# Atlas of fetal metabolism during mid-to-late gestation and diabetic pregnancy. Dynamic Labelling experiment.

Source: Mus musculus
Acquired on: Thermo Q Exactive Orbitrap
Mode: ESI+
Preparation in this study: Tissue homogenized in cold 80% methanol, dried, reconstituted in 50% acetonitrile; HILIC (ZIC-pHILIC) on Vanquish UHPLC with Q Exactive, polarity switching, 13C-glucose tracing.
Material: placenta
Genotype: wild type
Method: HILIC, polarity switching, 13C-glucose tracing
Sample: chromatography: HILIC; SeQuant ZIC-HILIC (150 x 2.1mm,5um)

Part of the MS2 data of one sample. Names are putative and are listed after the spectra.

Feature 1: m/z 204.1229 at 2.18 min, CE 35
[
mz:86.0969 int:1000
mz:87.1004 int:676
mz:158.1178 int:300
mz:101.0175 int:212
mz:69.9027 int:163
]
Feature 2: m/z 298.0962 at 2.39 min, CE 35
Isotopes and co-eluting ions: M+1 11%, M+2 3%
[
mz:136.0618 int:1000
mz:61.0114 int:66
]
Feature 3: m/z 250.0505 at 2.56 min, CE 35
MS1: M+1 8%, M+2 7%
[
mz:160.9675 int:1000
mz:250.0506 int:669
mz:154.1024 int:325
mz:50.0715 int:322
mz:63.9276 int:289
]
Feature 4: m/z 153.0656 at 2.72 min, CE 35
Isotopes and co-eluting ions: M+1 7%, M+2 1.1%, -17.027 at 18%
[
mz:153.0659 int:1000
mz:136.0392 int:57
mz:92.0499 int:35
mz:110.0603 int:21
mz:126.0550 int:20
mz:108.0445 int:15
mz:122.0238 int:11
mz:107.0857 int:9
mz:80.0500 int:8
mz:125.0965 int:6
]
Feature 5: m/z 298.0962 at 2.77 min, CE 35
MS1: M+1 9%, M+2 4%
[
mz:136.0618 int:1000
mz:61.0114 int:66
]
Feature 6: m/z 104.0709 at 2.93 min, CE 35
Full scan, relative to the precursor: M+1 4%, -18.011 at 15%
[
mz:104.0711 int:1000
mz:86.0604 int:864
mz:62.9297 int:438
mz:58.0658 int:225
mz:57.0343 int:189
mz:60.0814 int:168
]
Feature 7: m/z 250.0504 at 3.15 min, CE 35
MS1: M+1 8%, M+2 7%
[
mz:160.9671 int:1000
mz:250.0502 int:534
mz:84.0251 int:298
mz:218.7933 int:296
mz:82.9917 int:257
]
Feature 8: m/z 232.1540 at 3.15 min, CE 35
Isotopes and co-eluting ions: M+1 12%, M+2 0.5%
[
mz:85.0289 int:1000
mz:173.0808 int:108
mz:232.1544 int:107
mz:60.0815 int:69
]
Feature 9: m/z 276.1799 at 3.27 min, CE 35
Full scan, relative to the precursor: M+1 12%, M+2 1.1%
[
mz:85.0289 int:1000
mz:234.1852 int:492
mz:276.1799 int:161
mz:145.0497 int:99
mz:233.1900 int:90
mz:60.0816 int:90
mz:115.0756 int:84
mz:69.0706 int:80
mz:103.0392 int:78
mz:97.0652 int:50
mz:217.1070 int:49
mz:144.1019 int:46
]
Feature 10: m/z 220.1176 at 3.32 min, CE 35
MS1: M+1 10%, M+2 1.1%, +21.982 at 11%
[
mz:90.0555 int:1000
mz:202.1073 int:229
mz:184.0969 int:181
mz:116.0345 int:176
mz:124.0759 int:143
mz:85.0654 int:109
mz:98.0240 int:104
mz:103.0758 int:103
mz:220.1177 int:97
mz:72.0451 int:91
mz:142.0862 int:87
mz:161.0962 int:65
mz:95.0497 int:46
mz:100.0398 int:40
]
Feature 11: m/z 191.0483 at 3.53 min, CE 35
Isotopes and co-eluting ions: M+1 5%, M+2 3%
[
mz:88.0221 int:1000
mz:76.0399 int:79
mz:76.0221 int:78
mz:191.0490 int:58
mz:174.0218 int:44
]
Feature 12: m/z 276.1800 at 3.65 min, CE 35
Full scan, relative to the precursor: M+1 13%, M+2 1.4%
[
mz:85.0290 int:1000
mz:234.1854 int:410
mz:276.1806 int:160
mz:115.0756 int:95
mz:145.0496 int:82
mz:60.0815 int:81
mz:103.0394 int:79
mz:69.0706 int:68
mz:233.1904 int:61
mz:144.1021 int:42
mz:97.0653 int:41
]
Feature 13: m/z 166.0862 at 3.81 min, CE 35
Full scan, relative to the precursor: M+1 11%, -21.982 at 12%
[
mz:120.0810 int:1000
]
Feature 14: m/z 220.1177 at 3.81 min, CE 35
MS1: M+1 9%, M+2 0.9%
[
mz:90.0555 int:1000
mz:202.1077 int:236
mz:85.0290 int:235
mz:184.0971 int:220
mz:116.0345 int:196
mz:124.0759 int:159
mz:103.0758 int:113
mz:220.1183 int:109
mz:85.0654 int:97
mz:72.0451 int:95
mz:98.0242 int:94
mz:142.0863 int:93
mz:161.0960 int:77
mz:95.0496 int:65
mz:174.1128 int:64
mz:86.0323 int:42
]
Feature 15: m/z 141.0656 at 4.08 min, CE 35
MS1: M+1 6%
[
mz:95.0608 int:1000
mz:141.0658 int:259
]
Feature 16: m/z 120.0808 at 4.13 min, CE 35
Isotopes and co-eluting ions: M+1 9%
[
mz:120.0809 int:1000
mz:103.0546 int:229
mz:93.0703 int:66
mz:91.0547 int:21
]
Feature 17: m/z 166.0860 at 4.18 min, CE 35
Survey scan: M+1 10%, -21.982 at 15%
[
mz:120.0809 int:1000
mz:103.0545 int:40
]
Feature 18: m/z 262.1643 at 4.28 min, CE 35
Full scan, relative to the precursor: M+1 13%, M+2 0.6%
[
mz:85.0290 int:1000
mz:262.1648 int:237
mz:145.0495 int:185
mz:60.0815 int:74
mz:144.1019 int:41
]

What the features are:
1 (204.1229): Composition C9H18NO4+; not identified further. Class: Carboxylic acids and derivatives.
Fragment ions: 158.1178 C8H16NO2+ (loss of CH2O2); 86.0969 C5H12N+ (loss of C4H6O4)
2 (298.0962): Neutral formula C11H15N5O3S ([M+H]+); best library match 5'-methylthioadenosine, SMILES OC1C(CSC)OC(n2cnc3c(N)ncnc32)C1O.
Fragment ions: 136.0618 C5H6N5+ protonated adenine; 61.0114 C2H5S+
3 (250.0505): Composition C7H17KNO4S+; not identified further. This ion alone may not settle the call.
Fragment ions: 250.0506 C7H17KNO4S+ precursor; 160.9675 C3H6KO3S+ (loss of C4H11NO)
4 (153.0656): Best structure, with high confidence: N1-Methyl-2-pyridone-5-carboxamide, Cn1cc(C(N)=O)ccc1=O (C7H8N2O2, [M+H]+). Class: Pyridines and derivatives.
Fragment ions: 153.0659 C7H9N2O2+ precursor; 136.0392 C7H6NO2+ (loss of NH3); 126.0550 C6H8NO2+ (loss of HCN); 122.0238 C6H4NO2+ (loss of CH5N); 110.0603 C6H8NO+ (loss of HNCO); 108.0445 C6H6NO+ (loss of CH3NO); 92.0499 C6H6N+ (loss of CH3NO2); 80.0500 C5H6N+ (loss of C2H3NO2)
Possible structures for C7H8N2O2 [M+H]+ (probability): N1-Methyl-2-pyridone-5-carboxamide, Cn1cc(C(N)=O)ccc1=O (0.94); other (0.06)
5 (298.0962): [M+H]+, C11H15N5O3S, c12ncnc(N)c1ncn2C1OC(CSC)C(O)C1O, 5'-methylthioadenosine [level 2].
Fragment ions: 136.0618 C5H6N5+ protonated adenine; 61.0114 C2H5S+
6 (104.0709): Ion C4H10NO2+, likely [M+H]+ of C4H9NO2; structure open. Class: Carboxylic acids and derivatives.
Fragment ions: 104.0711 C4H10NO2+ precursor; 86.0604 C4H8NO+ (loss of H2O); 60.0814 C3H10N+ (loss of CO2); 58.0658 C3H8N+ (loss of CH2O2); 57.0343 C3H5O+ (loss of CH5NO)
Possible structures for C4H9NO2 [M+H]+ (probability): 3-aminoisobutanoic acid, CC(CN)C(=O)O (0.23); other (0.77)
7 (250.0504): Composition C7H17KNO4S+; not identified further. This ion alone may not settle the call.
Fragment ions: 250.0502 C7H17KNO4S+ precursor; 160.9671 C3H6KO3S+ (loss of C4H11NO)
8 (232.1540): C11H22NO4, seen as [M]+: CAR 4:0. Class: acylcarnitine.
Fragment ions: 232.1544 C11H22NO4+ precursor; 173.0808 C8H13O4+ (loss of C3H9N); 85.0289 C4H5O2+ (loss of C7H17NO2); 60.0815 C3H10N+ (loss of C8H12O4)
9 (276.1799): CAR 6:0;O, C13H25NO5, [M+H]+; acylcarnitine by its class-specific fragments.
Fragment ions: 276.1799 C13H26NO5+ precursor; 217.1070 C10H17O5+ (loss of C3H9N); 145.0497 C6H9O4+ (loss of C7H17NO); 144.1019 C7H14NO2+ (loss of C6H12O3); 115.0756 C6H11O2+ (loss of C7H15NO3); 103.0392 C4H7O3+ (loss of C9H19NO2); 97.0652 C6H9O+ (loss of C7H17NO4); 85.0289 C4H5O2+ (loss of C9H21NO3); 69.0706 C5H9+; 60.0816 C3H10N+
10 (220.1176): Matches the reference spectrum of pantothenic acid. Formula C9H17NO5, ion [M+H]+, structure CC(C)(CO)C(O)C(=O)NCCC(=O)O.
Fragment ions: 220.1177 C9H18NO5+ precursor; 202.1073 C9H16NO4+ (loss of H2O); 184.0969 C9H14NO3+ (loss of 2 H2O); 142.0862 C7H12NO2+ (loss of C2H6O3); 124.0759 C7H10NO+ (loss of C2H8O4); 116.0345 C4H6NO3+ (piece *C(=O)NCCC(=O)O); 103.0758 C5H11O2+ (piece *C(O)C(C)(C)CO); 100.0398 C4H6NO2+ (loss of C5H12O3); 98.0240 C4H4NO2+ (loss of C5H14O3); 95.0497 C6H7O+ (loss of C3H11NO4); 90.0555 C3H8NO2+ (loss of C6H10O3); 85.0654 C5H9O+ (loss of C4H9NO4); 72.0451 C3H6NO+ (loss of C6H12O4)
11 (191.0483): Ion C6H11N2O3S+, likely [M+H]+ of C6H10N2O3S; structure open.
Fragment ions: 191.0490 C6H11N2O3S+ precursor; 174.0218 C6H8NO3S+ (loss of NH3); 88.0221 C3H6NS+ (loss of C3H5NO3); 76.0399 C2H6NO2+ (loss of C4H5NOS); 76.0221 C2H6NS+ (loss of C4H5NO3)
Possible structures for C6H10N2O3S [M+H]+ (probability): 2-[[(4R)-1,3-thiazolidine-4-carbonyl]amino]acetic acid, O=C(O)CNC(=O)C1CSCN1 (in silico) (0.19); other (0.81)
12 (276.1800): acylcarnitine; CAR 6:0;O; C13H25NO5; [M+H]+.
Fragment ions: 276.1806 C13H26NO5+ precursor; 145.0496 C6H9O4+ (loss of C7H17NO); 144.1021 C7H14NO2+ (loss of C6H12O3); 115.0756 C6H11O2+ (loss of C7H15NO3); 103.0394 C4H7O3+ (loss of C9H19NO2); 97.0653 C6H9O+ (loss of C7H17NO4); 85.0290 C4H5O2+ (loss of C9H21NO3); 69.0706 C5H9+; 60.0815 C3H10N+
13 (166.0862): Best structure, with high confidence: Phenylalanine, NC(Cc1ccccc1)C(=O)O (C9H11NO2, [M+H]+). Class: Carboxylic acids and derivatives.
Fragment ions: 120.0810 C8H10N+ phenylalanine immonium
Possible structures for C9H11NO2 [M+H]+ (probability): Phenylalanine, NC(Cc1ccccc1)C(=O)O (0.93); other (0.07)
14 (220.1177): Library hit: pantothenic acid; C9H17NO5; [M+H]+; CC(C)(CO)C(O)C(=O)NCCC(=O)O.
Fragment ions: 220.1183 C9H18NO5+ precursor; 202.1077 C9H16NO4+ (loss of H2O); 184.0971 C9H14NO3+ (loss of 2 H2O); 174.1128 C8H16NO3+ (loss of CH2O2); 142.0863 C7H12NO2+ (loss of C2H6O3); 124.0759 C7H10NO+ (loss of C2H8O4); 116.0345 C4H6NO3+ (piece *C(=O)NCCC(=O)O); 103.0758 C5H11O2+ (piece *C(O)C(C)(C)CO); 98.0242 C4H4NO2+ (loss of C5H14O3); 95.0496 C6H7O+ (loss of C3H11NO4); 90.0555 C3H8NO2+ (loss of C6H10O3); 85.0654 C5H9O+ (loss of C4H9NO4); 72.0451 C3H6NO+ (loss of C6H12O4)
15 (141.0656): Ion C6H9N2O2+, likely [M+H]+ of C6H8N2O2; structure open.
Fragment ions: 141.0658 C6H9N2O2+ precursor; 95.0608 C5H7N2+ (loss of CH2O2)
Possible structures for C6H8N2O2 [M+H]+ (probability): Methylimidazoleacetic acid, Cn1cnc(CC(=O)O)c1 (0.26); other (0.74)
16 (120.0808): Composition C8H10N+; not identified further. May be an in-source fragment.
Fragment ions: 120.0809 C8H10N+ precursor; 103.0546 C8H7+ (loss of NH3); 93.0703 C7H9+ (loss of HCN); 91.0547 C7H7+ (loss of CH3N)
17 (166.0860): Best structure, with high confidence: Phenylalanine, NC(Cc1ccccc1)C(=O)O (C9H11NO2, [M+H]+). Class: Carboxylic acids and derivatives.
Fragment ions: 120.0809 C8H10N+ phenylalanine immonium; 103.0545 C8H7+ (loss of CH5NO2)
Possible structures for C9H11NO2 [M+H]+ (probability): Phenylalanine, NC(Cc1ccccc1)C(=O)O (0.94); other (0.06)
18 (262.1643): [M+H]+ of CAR 5:0;O, C12H23NO5 (rule-based lipid annotation).
Fragment ions: 262.1648 C12H24NO5+ precursor; 145.0495 C6H9O4+ (loss of C6H15NO); 144.1019 C7H14NO2+ (loss of C5H10O3); 85.0290 C4H5O2+ (loss of C8H19NO3); 60.0815 C3H10N+
